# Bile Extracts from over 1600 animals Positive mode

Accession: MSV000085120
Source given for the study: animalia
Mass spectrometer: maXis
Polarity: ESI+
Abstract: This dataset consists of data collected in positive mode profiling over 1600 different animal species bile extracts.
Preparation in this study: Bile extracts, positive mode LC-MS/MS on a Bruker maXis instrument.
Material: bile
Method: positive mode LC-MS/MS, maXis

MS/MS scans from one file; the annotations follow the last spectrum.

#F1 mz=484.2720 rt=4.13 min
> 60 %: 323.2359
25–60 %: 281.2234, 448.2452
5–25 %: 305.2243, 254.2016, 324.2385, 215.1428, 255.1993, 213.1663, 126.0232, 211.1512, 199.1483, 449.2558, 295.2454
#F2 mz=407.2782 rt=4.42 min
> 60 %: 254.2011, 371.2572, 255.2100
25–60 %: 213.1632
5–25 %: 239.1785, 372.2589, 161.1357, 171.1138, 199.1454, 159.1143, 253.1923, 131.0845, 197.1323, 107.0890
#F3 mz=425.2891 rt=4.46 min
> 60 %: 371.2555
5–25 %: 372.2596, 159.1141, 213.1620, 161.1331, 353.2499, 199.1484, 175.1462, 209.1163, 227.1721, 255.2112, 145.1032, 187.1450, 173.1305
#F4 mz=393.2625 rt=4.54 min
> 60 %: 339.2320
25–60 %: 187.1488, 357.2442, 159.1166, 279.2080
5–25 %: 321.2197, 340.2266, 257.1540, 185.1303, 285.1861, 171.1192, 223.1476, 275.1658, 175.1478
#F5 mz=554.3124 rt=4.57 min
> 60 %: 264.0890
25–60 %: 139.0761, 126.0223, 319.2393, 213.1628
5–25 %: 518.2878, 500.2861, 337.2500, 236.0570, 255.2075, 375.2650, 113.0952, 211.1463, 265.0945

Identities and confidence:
F1 (484.2720): Ion formula C25H42NO6S+; adduct and structure open. Class: Steroids and steroid derivatives.
Fragment ions: m/z 126.0232 C2H8NO3S+ | m/z 199.1483 C15H19+ | m/z 211.1512 C13H23S+ | m/z 213.1663 C13H25S+ | m/z 215.1428 C15H19O+ | m/z 281.2234 C21H29+ | m/z 295.2454 C19H35S+ | m/z 305.2243 C23H29+
F2 (407.2782): Ion formula C24H39O5+; adduct and structure open. Class: Steroids and steroid derivatives.
Fragment ions: m/z 131.0845 C10H11+ | m/z 197.1323 C15H17+ | m/z 199.1454 C15H19+ | m/z 213.1632 C16H21+ | m/z 255.2100 C19H27+ | m/z 371.2572 C24H35O3+ (2 H2O lost)
F3 (425.2891): Level 3: related to the [M+H]+ ion of Cygnocholic acid, CC(CCC(=O)O)C1CC(O)C2C3C(O)CC4CC(O)CCC4(C)C3CCC12C, with +O (+15.9949 Da). 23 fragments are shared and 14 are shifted. That gives C24H40O6 ([M+H]+). Suggests an extra oxygen (hydroxylated or oxidized form). The link is tentative.
Fragment ions: m/z 161.1331 C12H17+ | m/z 173.1305 C13H17+ | m/z 175.1462 C13H19+ | m/z 199.1484 C15H19+ | m/z 209.1163 C12H17O3+ | m/z 213.1620 C16H21+ | m/z 353.2499 C24H33O2+ (H8O4 lost) | m/z 371.2555 C24H35O3+ (3 H2O lost)
F4 (393.2625): C23H37O5+; most likely C23H36O5 as [M+H]+. No structure assigned. Class: Steroids and steroid derivatives.
Structure candidates for C23H36O5 [M+H]+, most likely first: CC(CC(=O)O)C1CCC2C3C(=O)CC4CC(O)CCC4(C)C3CC(O)C12C, p=43% | 20,22-dihydrodigoxigenin, CC12CCC(O)CC1CCC1C2CC(O)C2(C)C(C3COC(=O)C3)CCC12O, p=6% | none of these, p=51%
Fragment ions: m/z 159.1166 C12H15+ | m/z 175.1478 C13H19+ | m/z 185.1303 C14H17+ | m/z 187.1488 C14H19+ | m/z 275.1658 C17H23O3+ | m/z 279.2080 C21H27+ | m/z 321.2197 C23H29O+ (H8O4 lost) | m/z 339.2320 C23H31O2+ (3 H2O lost) | m/z 357.2442 C23H33O3+ (2 H2O lost)
F5 (554.3124): Ion formula C29H48NO7S+; adduct and structure open.
Fragment ions: m/z 113.0952 C7H13O+ | m/z 126.0223 C2H8NO3S+ | m/z 139.0761 C8H11O2+ | m/z 211.1463 C16H19+ | m/z 213.1628 C16H21+ | m/z 255.2075 C19H27+ | m/z 337.2500 C24H33O+ | m/z 375.2650 C27H35O+ | m/z 500.2861 C29H42NO4S+ (3 H2O lost) | m/z 518.2878 C29H44NO5S+ (2 H2O lost)
